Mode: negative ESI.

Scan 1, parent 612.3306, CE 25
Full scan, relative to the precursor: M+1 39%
strong (>30%): 327.2325 [C22H31O2-] 552.3107 [C29H47NO7P- loss of C2H4O2]
medium (5-30%): 115.9195 158.9751 229.1953 [C17H25-] 242.0808 283.2428 [C21H31-] 301.2142 480.3066
Identity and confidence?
Level 3: LPC 22:6 | C30H50NO7P | [M+HCOO]-. Double-bond position and branching are not determined. Observed at 154 s.

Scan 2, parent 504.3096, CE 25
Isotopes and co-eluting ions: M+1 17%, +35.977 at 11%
strong (>30%): 279.2327 [C18H31O2-] 307.2641 [C20H35O2-] 504.3095 [precursor]
medium (5-30%): 196.0373 [C5H11NO5P-] 436.2831 [C21H43NO6P- loss of C4H4O]
Identity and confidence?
Level 3: LPE 20:2 | C25H48NO7P | [M-H]-. The chain is known only by its carbons and double bonds. Observed at 137 s.

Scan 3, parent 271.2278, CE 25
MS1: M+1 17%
strong (>30%): 271.2276 [precursor]
weak (<5%): 104.0670 135.0300 225.2221 [C15H29O- loss of CH2O2]
What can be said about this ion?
Composition C16H31O3-; not identified further. Likely class: Fatty Acyls. Estimated probability 1.00. Observed at 146 s.

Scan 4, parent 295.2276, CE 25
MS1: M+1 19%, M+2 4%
strong (>30%): 295.2275 [precursor]
medium (5-30%): 249.2220 [C17H29O- loss of CH2O2]
weak (<5%): 141.1274 [C9H17O-] 155.1438 [C10H19O-] 226.8331 277.2165 [C18H29O2- loss of H2O]
Identity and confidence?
Composition C18H31O3-; not identified further. Likely class: Fatty Acyls. Estimated probability 0.99. Observed at 137 s.

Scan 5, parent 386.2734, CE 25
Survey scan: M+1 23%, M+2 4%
strong (>30%): 148.0428 [C5H10NO2S-] 386.2736 [precursor]
medium (5-30%): 294.2797 [C19H36NO- loss of C2H4O2S] 338.2700 [C20H36NO3- loss of CH4S]
weak (<5%): 280.2642 [C18H34NO-] 342.2834 [C20H40NOS- loss of CO2]
Annotation?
Met-C16:0, CCCCCCCCCCCCCCCC(=O)NC(CCSC)C(=O)O or a close isomer (C21H41NO3S, [M-H]-). Likely class: Carboxylic acids and derivatives. Estimated probability 0.94. Observed at 172 s.
Chance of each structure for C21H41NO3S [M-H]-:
- Met-C16:0, CCCCCCCCCCCCCCCC(=O)NC(CCSC)C(=O)O 0.94
- something else 0.06

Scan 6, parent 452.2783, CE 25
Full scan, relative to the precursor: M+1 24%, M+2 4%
strong (>30%): 255.2328 [C16H31O2-] 452.2785 [precursor]
medium (5-30%): 196.0375 [C5H11NO5P-]
What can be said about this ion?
LPE 16:0, C21H44NO7P, [M-H]-; lysophosphatidylethanolamine by its class-specific fragments. Branching and the place of the chain on the backbone are not determined. Observed at 126 s.

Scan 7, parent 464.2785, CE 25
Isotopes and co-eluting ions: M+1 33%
strong (>30%): 267.2328 [C17H31O2-] 464.2784 [precursor]
medium (5-30%): 196.0374 [C5H11NO5P-]
Annotation?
LPE 17:1, C22H44NO7P, [M-H]-; lysophosphatidylethanolamine by its class-specific fragments. The chain is known only by its carbons and double bonds. Observed at 114 s.

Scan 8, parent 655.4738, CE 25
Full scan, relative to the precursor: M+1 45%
strong (>30%): 283.2429 [C21H31-] 327.2327 [C22H31O2-]
medium (5-30%): 229.1962 [C17H25-]
weak (<5%): 301.2375 [C17H33O4-] 327.2772
Annotation?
Composition C44H63O4-; not identified further. Likely class: Fatty Acyls. Estimated probability 1.00. Observed at 168 s.

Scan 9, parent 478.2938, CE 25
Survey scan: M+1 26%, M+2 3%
strong (>30%): 281.2485 [C18H33O2-] 478.2940 [precursor]
medium (5-30%): 196.0375 [C5H11NO5P-]
Best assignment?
Composition C23H45NO7P-; not identified further. Likely class: Glycerophospholipids. May be an in-source fragment. Estimated probability 1.00. Observed at 131 s.

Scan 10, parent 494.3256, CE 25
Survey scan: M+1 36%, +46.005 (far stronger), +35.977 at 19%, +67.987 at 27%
strong (>30%): 269.2484 [C17H33O2-] 494.3250 [precursor]
medium (5-30%): 224.0690 [C7H15NO5P-]
What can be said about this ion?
Likely formula C24H50NO7P ([M-H]-, ion C24H49NO7P-). Likely class: Glycerophospholipids. Estimated probability 0.91. Observed at 142 s.

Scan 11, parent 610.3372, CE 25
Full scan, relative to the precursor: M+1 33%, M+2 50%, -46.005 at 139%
strong (>30%): 281.2485 [C18H33O2-] 478.2939 [C23H45NO7P-] 610.3369 [precursor]
medium (5-30%): 152.9949 [C3H6O5P-] 196.0376 [C5H11NO5P-] 268.0590 [C8H15NO7P-] 520.3030 [C25H47NO8P- loss of C3H6O3]
weak (<5%): 550.3127
What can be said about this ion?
Composition C28H53NO11P-; not identified further. Likely class: Glycerophospholipids. Estimated probability 0.93. Observed at 126 s.

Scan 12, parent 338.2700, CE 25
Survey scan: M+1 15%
strong (>30%): 338.2704 [precursor]
weak (<5%): 166.8871 235.1218 294.2801 [C19H36NO- loss of CO2] 301.2183
Which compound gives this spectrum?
Composition C20H36NO3-; not identified further. Estimated probability 0.95. Observed at 166 s.

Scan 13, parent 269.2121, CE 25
strong (>30%): 269.2121 [precursor]
weak (<5%): 152.9735 225.1853 [C14H25O2- loss of C2H4O] 225.2219 [C15H29O- loss of CO2]
What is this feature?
Composition C16H29O3-; not identified further. May be an in-source fragment. Estimated probability 0.98. Observed at 119 s.

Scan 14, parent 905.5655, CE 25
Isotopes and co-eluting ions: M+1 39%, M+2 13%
strong (>30%): 255.2328 [C16H31O2-] 452.2785 [C21H43NO7P-]
medium (5-30%): 196.0374 [C5H11NO5P-]
Annotation?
Composition C42H87N2O14P2-; not identified further. Likely class: Glycerophospholipids. Estimated probability 0.95. Observed at 125 s.

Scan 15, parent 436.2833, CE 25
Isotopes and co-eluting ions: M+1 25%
strong (>30%): 436.2831 [precursor]
medium (5-30%): 140.0109 [C2H7NO4P-] 196.0375 [C5H11NO5P-] 239.2378 [C16H31O-]
weak (<5%): 78.9578 99.9249 109.0677 155.9512 375.2306 [C19H36O5P- loss of C2H7NO]
Identity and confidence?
Composition C21H43NO6P-; not identified further. Likely class: Glycerophospholipids. Estimated probability 1.00. Observed at 139 s.

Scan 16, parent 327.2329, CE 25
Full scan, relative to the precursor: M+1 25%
strong (>30%): 283.2431 [C21H31- loss of CO2] 327.2335 [precursor]
medium (5-30%): 88.0392 229.1959 [C17H25- loss of C5H6O2]
weak (<5%): 177.1647 [C13H21-] 249.1861 [C16H25O2- loss of C6H6]
Which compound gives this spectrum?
Composition C22H31O2-; not identified further. Likely class: Fatty Acyls. May be an in-source fragment. Estimated probability 1.00. Observed at 166 s.

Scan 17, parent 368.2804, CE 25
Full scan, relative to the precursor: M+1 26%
strong (>30%): 338.2699 [C20H36NO3- loss of CH2O] 368.2802 [precursor]
medium (5-30%): 104.0343 [C3H6NO3-] 292.2656 306.2802 [C20H36NO- loss of CH2O3] 320.2594 [C20H34NO2- loss of CH4O2]
weak (<5%): 263.2379 [C18H31O-] 281.2498 301.2166 [C20H29O2- loss of CH9NO2] 338.2233
Best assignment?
Likely formula C21H39NO4 ([M-H]-, ion C21H38NO4-). Likely class: Carboxylic acids and derivatives. Estimated probability 0.98. Observed at 137 s.

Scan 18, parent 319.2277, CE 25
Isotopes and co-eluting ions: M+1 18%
strong (>30%): 319.2277 [precursor]
medium (5-30%): 273.2217 [C19H29O- loss of CH2O2]
weak (<5%): 144.1480 163.1488 [C12H19-] 177.1642 [C13H21-] 217.1954 [C16H25-] 257.2271 [C19H29- loss of CH2O3]
Identity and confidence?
Composition C20H31O3-; not identified further. Estimated probability 1.00. Observed at 140 s.

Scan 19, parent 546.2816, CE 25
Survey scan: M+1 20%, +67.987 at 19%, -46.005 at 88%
strong (>30%): 281.2484 [C18H33O2-] 478.2938 [C23H45NO7P- loss of CHNaO2]
medium (5-30%): 196.0373
Best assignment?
Composition C24H46NNaO9P-; not identified further. Likely class: Glycerophospholipids. This ion alone may not settle the call. Estimated probability 0.98. Observed at 137 s.

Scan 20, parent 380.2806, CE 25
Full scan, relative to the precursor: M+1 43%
strong (>30%): 336.2544 [C20H34NO3- loss of C2H4O] 380.2808 [precursor]
medium (5-30%): 290.2507 292.2650 [C19H34NO- loss of C3H4O3] 301.2303 318.2438 [C20H32NO2- loss of C2H6O2]
Best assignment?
Likely formula C22H39NO4 ([M-H]-, ion C22H38NO4-). Estimated probability 0.99. Observed at 117 s.

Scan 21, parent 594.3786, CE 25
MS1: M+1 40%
strong (>30%): 309.2799 [C20H37O2-] 534.3563 [C27H53NO7P- loss of C2H4O2]
medium (5-30%): 224.0700 [C7H15NO5P-]
Annotation?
Level 3: LPC 20:1 | C28H56NO7P | [M+HCOO]-. Double-bond position and branching are not determined. Observed at 166 s.

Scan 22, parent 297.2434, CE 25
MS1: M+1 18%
strong (>30%): 297.2433 [precursor]
medium (5-30%): 251.2375 [C17H31O- loss of CH2O2]
weak (<5%): 227.1237 279.2329 [C18H31O2- loss of H2O]
Identity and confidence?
Composition C18H33O3-; not identified further. Likely class: Fatty Acyls. Estimated probability 1.00. Observed at 171 s.

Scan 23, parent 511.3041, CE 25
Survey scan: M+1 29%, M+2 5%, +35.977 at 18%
strong (>30%): 283.2642 [C18H35O2-] 511.3041 [precursor]
medium (5-30%): 152.9949 [C3H6O5P-] 227.0323 [C6H12O7P-]
Best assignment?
[M-H]- of LPG 18:0, C24H49O9P (rule-based lipid annotation). Observed at 143 s.

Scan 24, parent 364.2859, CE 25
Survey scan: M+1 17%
strong (>30%): 102.0550 [C4H8NO2-] 364.2857 [precursor]
medium (5-30%): 296.2314
weak (<5%): 110.9391 144.9051 226.9348 226.9594 229.9199 301.2133 320.2945
What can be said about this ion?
Composition C22H38NO3-; not identified further. This ion alone may not settle the call. Estimated probability 0.97. Observed at 147 s.

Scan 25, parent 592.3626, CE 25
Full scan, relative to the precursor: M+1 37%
strong (>30%): 307.2643 [C20H35O2-] 532.3409 [C27H51NO7P- loss of C2H4O2]
medium (5-30%): 224.0693 [C7H15NO5P-]
What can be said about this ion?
LPC 20:2, C28H54NO7P, [M+HCOO]-; lysophosphatidylcholine by its class-specific fragments. Observed at 138 s.

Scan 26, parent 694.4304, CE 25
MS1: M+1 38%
strong (>30%): 171.1020 [C9H15O3-] 255.2326 [C16H31O2-] 634.4111
medium (5-30%): 226.8328 301.2328 480.3063 639.5491 648.4125 648.6290 655.6046
weak (<5%): 169.9330
Which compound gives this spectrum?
Lipid PC 25:1;O (C33H64NO9P, [M+HCOO]-); chains and positions are not fixed. Estimated probability 0.97. Observed at 151 s.

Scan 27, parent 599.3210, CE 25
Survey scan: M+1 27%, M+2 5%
strong (>30%): 599.3207 [precursor]
medium (5-30%): 152.9950 [C3H6O5P-] 241.0116 [C6H10O8P-] 283.2641 [C18H35O2-] 315.0485 [C9H16O10P-] 419.2574 [C21H40O6P-]
weak (<5%): 149.8257
Identity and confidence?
Lipid: LPI 18:0 (C27H53O12P, [M-H]-). Observed at 132 s.

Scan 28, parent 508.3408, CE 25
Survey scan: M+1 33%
strong (>30%): 283.2638 [C18H35O2-] 508.3404 [precursor]
medium (5-30%): 224.0689 [C7H15NO5P-]
What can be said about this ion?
Likely formula C25H52NO7P ([M-H]-, ion C25H51NO7P-). Likely class: Glycerophospholipids. Estimated probability 0.99. Observed at 167 s.
Chance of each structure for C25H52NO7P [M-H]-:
- CCCCCCCCCCCCCCCCCC(=O)OCC(O)COP(=O)(O)OCCN(C)C 0.47
- something else 0.53

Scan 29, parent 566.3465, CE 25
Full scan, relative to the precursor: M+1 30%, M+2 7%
strong (>30%): 281.2484 [C18H33O2-] 506.3249 [C25H49NO7P- loss of C2H4O2]
weak (<5%): 224.0690 [C7H15NO5P-]
Which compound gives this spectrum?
Likely formula C26H52NO7P ([M+HCOO]-, ion C27H53NO9P-). Likely class: Glycerophospholipids. Estimated probability 0.99. Observed at 122 s.

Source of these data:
Organism: Mus musculus
MS platform: Thermo Q Exactive Plus Orbitrap
Treatment: 24 h fasting, no NAC
Method: negative mode, reversed phase C18
Genotype: wild type
Material: liver
Sample: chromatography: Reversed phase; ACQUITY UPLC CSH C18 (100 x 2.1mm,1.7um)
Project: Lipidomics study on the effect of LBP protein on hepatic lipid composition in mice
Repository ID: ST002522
